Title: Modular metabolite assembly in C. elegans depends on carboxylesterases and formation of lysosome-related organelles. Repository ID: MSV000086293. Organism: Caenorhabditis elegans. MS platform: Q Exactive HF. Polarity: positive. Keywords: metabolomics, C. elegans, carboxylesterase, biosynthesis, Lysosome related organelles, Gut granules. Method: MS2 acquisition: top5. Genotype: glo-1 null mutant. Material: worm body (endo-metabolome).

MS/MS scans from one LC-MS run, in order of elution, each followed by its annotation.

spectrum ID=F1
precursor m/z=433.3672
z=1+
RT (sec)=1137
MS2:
x 397.347; intensity 891
x 379.335; intensity 194
x 257.226; intensity 168
x 219.211; intensity 999; ion C16H27+
x 163.148; intensity 139; ion C12H19+
x 161.133; intensity 145; ion C12H17+
x 121.101; intensity 307; ion C9H13+
x 109.102; intensity 206; ion C8H13+
x 107.086; intensity 305; ion C8H11+
x 95.086; intensity 263; ion C7H11+
Assignment: Composition C28H49O3+; not identified further. Estimated probability 0.99.

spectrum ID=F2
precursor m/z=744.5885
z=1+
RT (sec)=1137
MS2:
x 184.073; intensity 297; ion C5H15NO4P+
x 111.117; intensity 415; ion C8H15+
x 97.102; intensity 979; ion C7H13+
x 95.086; intensity 412; ion C7H11+
x 83.086; intensity 999; ion C6H11+
x 81.071; intensity 354; ion C6H9+
x 71.086; intensity 436; ion C5H11+
x 69.071; intensity 897; ion C5H9+
x 57.071; intensity 622; ion C4H9+
x 55.055; intensity 344; ion C4H7+
Assignment: C42H83NO7P+; most likely C42H82NO7P as [M+H]+. No structure assigned. Estimated probability 0.94.

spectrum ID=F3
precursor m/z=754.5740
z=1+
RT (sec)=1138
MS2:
x 363.289; intensity 760
x 327.289; intensity 700
x 184.074; intensity 400; ion C5H15NO4P+
x 109.102; intensity 471; ion C8H13+
x 97.102; intensity 386; ion C7H13+
x 95.086; intensity 999; ion C7H11+
x 93.070; intensity 460; ion C7H9+
x 81.070; intensity 816; ion C6H9+
x 67.055; intensity 539; ion C5H7+
x 57.071; intensity 512; ion C4H9+
Assignment: Composition C43H81NO7P+; not identified further. Estimated probability 1.00.

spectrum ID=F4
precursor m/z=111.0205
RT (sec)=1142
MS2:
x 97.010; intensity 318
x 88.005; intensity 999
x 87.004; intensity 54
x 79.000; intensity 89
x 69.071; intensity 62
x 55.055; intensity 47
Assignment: No confident match or formula.

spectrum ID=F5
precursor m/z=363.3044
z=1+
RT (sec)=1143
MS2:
x 363.305; intensity 999; ion precursor
x 250.173; intensity 84; ion C19H22+•
x 209.134; intensity 100; ion C16H17+
x 195.117; intensity 60; ion C15H15+
x 157.102; intensity 143; ion C12H13+
x 121.102; intensity 69; ion C9H13+
x 109.102; intensity 64; ion C8H13+
x 95.086; intensity 82; ion C7H11+
x 81.071; intensity 93; ion C6H9+
x 69.071; intensity 80; ion C5H9+
Assignment: Composition C27H39+; not identified further. Estimated probability 0.91.

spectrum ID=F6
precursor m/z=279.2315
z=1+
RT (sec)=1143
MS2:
x 279.232; intensity 233; ion precursor
x 125.060; intensity 231; ion C7H9O2+
x 123.117; intensity 206; ion C9H15+
x 109.102; intensity 594; ion C8H13+
x 95.086; intensity 999; ion C7H11+
x 85.102; intensity 187; ion C6H13+
x 81.071; intensity 639; ion C6H9+
x 69.071; intensity 168; ion C5H9+
x 67.055; intensity 419; ion C5H7+
x 57.071; intensity 189; ion C4H9+
Assignment: Composition C18H31O2+; not identified further. Class: Fatty Acyls. Estimated probability 1.00.

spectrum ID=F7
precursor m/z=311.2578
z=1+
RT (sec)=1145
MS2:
x 279.232; intensity 188
x 135.117; intensity 148; ion C10H15+
x 125.096; intensity 173; ion C8H13O+
x 123.117; intensity 223; ion C9H15+
x 113.096; intensity 289; ion C7H13O+
x 109.102; intensity 739; ion C8H13+
x 95.086; intensity 999; ion C7H11+
x 85.102; intensity 277; ion C6H13+
x 81.071; intensity 737; ion C6H9+
x 67.055; intensity 484; ion C5H7+
Assignment: Composition C19H35O3+; not identified further. Estimated probability 1.00.

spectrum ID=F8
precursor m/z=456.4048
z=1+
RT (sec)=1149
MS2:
x 456.406; intensity 147; ion precursor
x 85.029; intensity 999; ion C4H5O2+
x 60.082; intensity 118; ion C3H10N+
Assignment: Composition C27H54NO4+; not identified further. Estimated probability 1.00.

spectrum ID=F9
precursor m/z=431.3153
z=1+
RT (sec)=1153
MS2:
x 431.316; intensity 999; ion precursor
x 184.074; intensity 63; ion C9H12O4+•
x 161.096; intensity 65; ion C11H13O+
x 145.102; intensity 77; ion C11H13+
x 109.102; intensity 74; ion C8H13+
x 107.086; intensity 115; ion C8H11+
x 95.086; intensity 126; ion C7H11+
x 81.071; intensity 241; ion C6H9+
x 69.071; intensity 72; ion C5H9+
x 57.071; intensity 65; ion C4H9+
Assignment: Composition C27H43O4+; not identified further. Estimated probability 0.98.

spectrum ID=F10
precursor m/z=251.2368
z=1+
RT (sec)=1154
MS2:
x 251.237; intensity 759; ion precursor
x 233.227; intensity 596; ion C17H29+ (H2O lost)
x 135.117; intensity 657; ion C10H15+
x 121.101; intensity 750; ion C9H13+
x 109.102; intensity 440; ion C8H13+
x 97.102; intensity 875; ion C7H13+
x 95.086; intensity 743; ion C7H11+
x 83.086; intensity 999; ion C6H11+
x 81.070; intensity 736; ion C6H9+
x 69.071; intensity 807; ion C5H9+
Assignment: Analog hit: FA 18:1 | [M+H-H2O]+ | delta -14.0157 | -CH2. (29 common, 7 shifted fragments) Ion formula C17H31O+.

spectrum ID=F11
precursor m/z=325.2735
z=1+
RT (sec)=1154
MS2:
x 325.274; intensity 590; ion precursor
x 121.102; intensity 441; ion C9H13+
x 97.102; intensity 641; ion C7H13+
x 95.086; intensity 717; ion C7H11+
x 83.086; intensity 882; ion C6H11+
x 81.071; intensity 576; ion C6H9+
x 69.071; intensity 999; ion C5H9+
x 57.071; intensity 416; ion C4H9+
x 57.034; intensity 428; ion C3H5O+
x 55.055; intensity 417; ion C4H7+
Assignment: Composition C20H37O3+; not identified further. Estimated probability 1.00.

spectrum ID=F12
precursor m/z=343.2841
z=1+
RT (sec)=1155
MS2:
x 233.226; intensity 623
x 149.133; intensity 613; ion C11H17+
x 135.117; intensity 880; ion C10H15+
x 121.101; intensity 999; ion C9H13+
x 109.102; intensity 384; ion C8H13+
x 97.102; intensity 568; ion C7H13+
x 95.086; intensity 692; ion C7H11+
x 83.086; intensity 579; ion C6H11+
x 81.070; intensity 709; ion C6H9+
x 69.071; intensity 527; ion C5H9+
Assignment: [M+H]+ of MG 17:1, C20H38O4. Estimated probability 0.94.

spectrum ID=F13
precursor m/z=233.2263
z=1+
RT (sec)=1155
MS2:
x 233.227; intensity 999; ion precursor
x 149.133; intensity 507; ion C11H17+ (C6H12 lost)
x 135.117; intensity 825; ion C10H15+ (C7H14 lost)
x 121.101; intensity 963; ion C9H13+
x 109.102; intensity 236; ion C8H13+
x 107.086; intensity 381; ion C8H11+
x 95.086; intensity 478; ion C7H11+
x 93.070; intensity 318; ion C7H9+
x 81.071; intensity 437; ion C6H9+
x 67.055; intensity 239; ion C5H7+
Assignment: Composition C17H29+; not identified further. Estimated probability 1.00.

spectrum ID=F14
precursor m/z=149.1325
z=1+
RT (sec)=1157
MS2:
x 149.133; intensity 999; ion precursor
x 121.102; intensity 170; ion C9H13+ (C2H4 lost)
x 121.029; intensity 128
x 107.086; intensity 401; ion C8H11+ (C3H6 lost)
x 93.070; intensity 421; ion C7H9+ (C4H8 lost)
x 92.037; intensity 76
x 81.070; intensity 309; ion C6H9+ (C5H8 lost)
x 79.055; intensity 119; ion C6H7+ (C5H10 lost)
x 75.005; intensity 62
x 67.055; intensity 125; ion C5H7+ (C6H10 lost)
Assignment: Composition C11H17+; not identified further. May be an in-source fragment. Estimated probability 1.00.

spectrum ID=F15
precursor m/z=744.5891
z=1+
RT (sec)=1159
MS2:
x 603.534; intensity 353
x 111.117; intensity 398; ion C8H15+
x 97.102; intensity 945; ion C7H13+
x 95.086; intensity 413; ion C7H11+
x 83.086; intensity 999; ion C6H11+
x 81.071; intensity 402; ion C6H9+
x 71.086; intensity 460; ion C5H11+
x 69.071; intensity 834; ion C5H9+
x 57.071; intensity 587; ion C4H9+
x 55.055; intensity 374; ion C4H7+
Assignment: C42H83NO7P+; most likely C42H82NO7P as [M+H]+. No structure assigned. Class: Glycerophospholipids. Estimated probability 0.94.

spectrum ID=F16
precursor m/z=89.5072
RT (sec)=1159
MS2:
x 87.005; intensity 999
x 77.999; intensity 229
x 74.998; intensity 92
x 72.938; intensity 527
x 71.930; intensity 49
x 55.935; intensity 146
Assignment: No annotation.

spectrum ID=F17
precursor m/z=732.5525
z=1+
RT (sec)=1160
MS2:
x 591.535; intensity 198
x 184.073; intensity 999; ion C5H15NO4P+
x 97.102; intensity 194; ion C7H13+
x 95.086; intensity 312; ion C7H11+
x 85.102; intensity 237; ion C6H13+
x 83.086; intensity 213; ion C6H11+
x 81.071; intensity 196; ion C6H9+
x 71.086; intensity 291; ion C5H11+
x 69.071; intensity 169; ion C5H9+
x 57.071; intensity 378; ion C4H9+
Assignment: Composition C40H79NO8P+; not identified further. Class: Glycerophospholipids. Estimated probability 0.99.

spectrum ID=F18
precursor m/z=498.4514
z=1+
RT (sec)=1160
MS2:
x 184.074; intensity 56
x 102.055; intensity 999; ion C4H8NO2+
x 74.061; intensity 327; ion C3H8NO+
x 56.050; intensity 188; ion C3H6N+
Assignment: Composition C30H60NO4+; not identified further. Estimated probability 0.98.

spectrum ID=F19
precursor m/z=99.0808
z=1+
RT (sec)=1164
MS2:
x 99.081; intensity 353; ion precursor
x 88.005; intensity 210
x 87.005; intensity 104
x 81.071; intensity 999; ion C6H9+ (H2O lost)
x 79.055; intensity 271
x 57.936; intensity 200
x 57.034; intensity 44; ion C3H5O+ (C3H6 lost)
x 56.966; intensity 45
x 55.055; intensity 166; ion C4H7+ (C2H4O lost)
x 53.039; intensity 61; ion C4H5+ (C2H6O lost)
Assignment: Composition C6H11O+; not identified further. Estimated probability 0.92.

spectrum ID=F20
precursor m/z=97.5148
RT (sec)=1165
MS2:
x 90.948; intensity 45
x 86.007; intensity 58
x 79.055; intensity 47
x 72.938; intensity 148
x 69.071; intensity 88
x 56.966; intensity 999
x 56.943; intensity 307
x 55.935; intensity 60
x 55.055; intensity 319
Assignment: Not annotated.

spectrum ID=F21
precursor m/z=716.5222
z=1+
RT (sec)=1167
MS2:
x 575.504; intensity 681
x 184.073; intensity 765; ion C5H15NO4P+
x 123.117; intensity 429; ion C9H15+
x 109.102; intensity 548; ion C8H13+
x 95.086; intensity 919; ion C7H11+
x 83.086; intensity 482; ion C6H11+
x 81.071; intensity 999; ion C6H9+
x 71.086; intensity 500; ion C5H11+
x 67.055; intensity 553; ion C5H7+
x 57.071; intensity 713; ion C4H9+
Assignment: Composition C39H75NO8P+; not identified further. Class: Glycerophospholipids. Estimated probability 0.99.

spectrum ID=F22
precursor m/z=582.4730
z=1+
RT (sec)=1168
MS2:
x 368.353; intensity 999; ion C23H46NO2+
x 311.296; intensity 235; ion C20H39O2+
x 123.117; intensity 300; ion C9H15+
x 115.039; intensity 57; ion C5H7O3+
x 102.092; intensity 130; ion C5H12NO+
x 81.071; intensity 79; ion C6H9+
Assignment: Composition C34H64NO6+; not identified further. Estimated probability 0.93.

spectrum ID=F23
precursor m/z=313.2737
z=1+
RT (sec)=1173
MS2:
x 313.274; intensity 539; ion precursor
x 109.102; intensity 265; ion C8H13+
x 95.086; intensity 512; ion C7H11+
x 85.102; intensity 479; ion C6H13+
x 83.086; intensity 291; ion C6H11+
x 81.070; intensity 311; ion C6H9+
x 71.086; intensity 843; ion C5H11+
x 69.071; intensity 199; ion C5H9+
x 57.071; intensity 999; ion C4H9+
x 57.034; intensity 382; ion C3H5O+
Assignment: [M+H-H2O]+ of MG 16:0, C19H38O4. Estimated probability 0.92.

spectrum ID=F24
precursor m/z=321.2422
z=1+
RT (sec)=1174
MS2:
x 303.251; intensity 140
x 299.063; intensity 95
x 207.212; intensity 103; ion C15H27+
x 123.117; intensity 84; ion C9H15+
x 111.118; intensity 63; ion C8H15+
x 109.102; intensity 144; ion C8H13+
x 95.086; intensity 999; ion C7H11+
x 81.070; intensity 188; ion C6H9+
x 69.071; intensity 70; ion C5H9+
x 67.055; intensity 106; ion C5H7+
Assignment: Composition C20H33O3+; not identified further. Estimated probability 0.99.

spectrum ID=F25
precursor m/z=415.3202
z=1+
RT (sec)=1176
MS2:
x 397.313; intensity 153
x 199.148; intensity 50; ion C15H19+
x 184.074; intensity 118
x 161.096; intensity 60; ion C11H13O+
x 119.086; intensity 75; ion C9H11+
x 95.086; intensity 92; ion C7H11+
x 81.071; intensity 999; ion C6H9+
x 71.086; intensity 66; ion C5H11+
x 69.070; intensity 65; ion C5H9+
x 57.071; intensity 78; ion C4H9+
Assignment: Composition C27H43O3+; not identified further. Estimated probability 1.00.

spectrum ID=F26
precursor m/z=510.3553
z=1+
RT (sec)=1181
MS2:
x 369.337; intensity 999
x 338.342; intensity 106
x 155.011; intensity 71; ion C3H8O5P+
x 95.086; intensity 54; ion C7H11+
x 85.102; intensity 58; ion C6H13+
x 71.086; intensity 86; ion C5H11+
x 62.061; intensity 240; ion C2H8NO+
x 57.071; intensity 89; ion C4H9+
Assignment: [M+H]+ of LPE 20:0, C25H52NO7P (rule-based lipid annotation).

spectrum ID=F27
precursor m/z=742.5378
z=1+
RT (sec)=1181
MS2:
x 601.519; intensity 423
x 111.117; intensity 373; ion C8H15+
x 109.102; intensity 478; ion C8H13+
x 97.102; intensity 917; ion C7H13+
x 95.086; intensity 796; ion C7H11+
x 83.086; intensity 999; ion C6H11+
x 81.071; intensity 774; ion C6H9+
x 69.071; intensity 921; ion C5H9+
x 67.055; intensity 502; ion C5H7+
x 57.071; intensity 524; ion C4H9+
Assignment: Composition C41H77NO8P+; not identified further. Estimated probability 1.00.

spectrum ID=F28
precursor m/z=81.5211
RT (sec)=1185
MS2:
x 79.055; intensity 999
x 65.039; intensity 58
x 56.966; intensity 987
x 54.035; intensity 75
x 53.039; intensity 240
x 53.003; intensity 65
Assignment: Unknown.

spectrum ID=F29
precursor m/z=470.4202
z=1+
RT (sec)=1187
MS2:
x 470.421; intensity 125; ion precursor
x 85.029; intensity 999; ion C4H5O2+
x 60.082; intensity 112; ion C3H10N+
Assignment: Level 3: CAR 21:0 | C28H55NO4 | [M+H]+.

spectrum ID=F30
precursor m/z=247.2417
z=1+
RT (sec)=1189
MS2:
x 247.242; intensity 643; ion precursor
x 149.133; intensity 278; ion C11H17+ (C7H14 lost)
x 135.117; intensity 659; ion C10H15+
x 121.101; intensity 999; ion C9H13+
x 109.102; intensity 199; ion C8H13+
x 107.086; intensity 368; ion C8H11+
x 95.086; intensity 306; ion C7H11+
x 93.070; intensity 207; ion C7H9+
x 81.071; intensity 338; ion C6H9+
x 67.055; intensity 166; ion C5H7+
Assignment: Composition C18H31+; not identified further. Estimated probability 1.00.

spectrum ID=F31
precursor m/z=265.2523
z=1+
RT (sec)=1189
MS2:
x 265.253; intensity 807; ion precursor
x 247.242; intensity 484
x 135.117; intensity 784; ion C10H15+
x 121.101; intensity 962; ion C9H13+
x 109.102; intensity 606; ion C8H13+
x 97.102; intensity 695; ion C7H13+
x 95.086; intensity 999; ion C7H11+
x 83.086; intensity 782; ion C6H11+
x 81.070; intensity 763; ion C6H9+
x 69.071; intensity 830; ion C5H9+
Assignment: Composition C18H33O+; not identified further. Estimated probability 1.00.

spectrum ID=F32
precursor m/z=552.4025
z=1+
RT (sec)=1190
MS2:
x 184.073; intensity 999; ion C5H15NO4P+
x 104.107; intensity 748; ion C5H14NO+
x 86.097; intensity 119; ion C5H12N+
Assignment: [M+H]+ of LPC 20:0, C28H58NO7P (rule-based lipid annotation). Branching and the place of the chain on the backbone are not determined.

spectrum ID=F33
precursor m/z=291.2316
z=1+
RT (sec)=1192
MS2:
x 291.232; intensity 999; ion precursor
x 259.206; intensity 450; ion C18H27O+ (CH4O lost)
x 163.148; intensity 512; ion C12H19+
x 149.133; intensity 769; ion C11H17+
x 135.117; intensity 700; ion C10H15+
x 121.102; intensity 838; ion C9H13+
x 107.086; intensity 377; ion C8H11+
x 95.086; intensity 602; ion C7H11+
x 93.070; intensity 489; ion C7H9+
x 81.071; intensity 480; ion C6H9+
Assignment: Composition C19H31O2+; not identified further. Estimated probability 1.00.

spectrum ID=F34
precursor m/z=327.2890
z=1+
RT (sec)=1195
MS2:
x 327.290; intensity 634; ion precursor
x 109.102; intensity 263; ion C8H13+
x 97.102; intensity 264; ion C7H13+
x 95.086; intensity 541; ion C7H11+
x 85.102; intensity 441; ion C6H13+
x 83.086; intensity 292; ion C6H11+
x 81.071; intensity 376; ion C6H9+
x 71.086; intensity 662; ion C5H11+
x 57.071; intensity 999; ion C4H9+
x 57.034; intensity 332; ion C3H5O+
Assignment: Composition C20H39O3+; not identified further. May be an in-source fragment. Estimated probability 1.00.

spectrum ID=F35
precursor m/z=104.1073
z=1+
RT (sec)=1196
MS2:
x 104.107; intensity 999; ion precursor
x 91.081; intensity 16
x 62.930; intensity 143
x 60.959; intensity 19
x 60.082; intensity 169; ion C3H10N+ protonated trimethylamine
x 58.066; intensity 31; ion C3H8N+ dimethyliminium
Assignment: C5H14NO, seen as [M]+; assigned to Choline, C[N+](C)(C)CCO. Estimated probability 0.92.
Chance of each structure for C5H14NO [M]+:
  Choline, C[N+](C)(C)CCO, p=0.92
  something else, p=0.08

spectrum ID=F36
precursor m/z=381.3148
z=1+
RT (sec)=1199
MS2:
x 381.315; intensity 198; ion precursor
x 363.305; intensity 723
x 251.179; intensity 280
x 241.159; intensity 312
x 237.164; intensity 217; ion C18H21+
x 227.143; intensity 999; ion C16H19O+
x 223.148; intensity 208; ion C17H19+
x 215.143; intensity 229; ion C15H19O+
x 213.128; intensity 247; ion C15H17O+
x 209.133; intensity 441; ion C16H17+
Assignment: Composition C27H41O+; not identified further. Estimated probability 0.99.

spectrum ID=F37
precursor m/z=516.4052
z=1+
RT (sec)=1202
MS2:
x 498.394; intensity 772
x 184.098; intensity 227; ion C9H14NO3+
x 184.074; intensity 95
x 121.102; intensity 94; ion C9H13+
x 107.086; intensity 106; ion C8H11+
x 102.055; intensity 999; ion C4H8NO2+
x 95.086; intensity 159; ion C7H11+
x 81.071; intensity 304; ion C6H9+
x 69.071; intensity 124; ion C5H9+
x 56.050; intensity 125; ion C3H6N+
Assignment: Composition C32H54NO4+; not identified further. Estimated probability 0.97.

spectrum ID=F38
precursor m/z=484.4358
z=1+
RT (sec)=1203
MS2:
x 484.438; intensity 147; ion precursor
x 85.029; intensity 999; ion C4H5O2+
x 60.082; intensity 110; ion C3H10N+
Assignment: [M+H]+ of CAR 22:0, C29H57NO4 (rule-based lipid annotation).
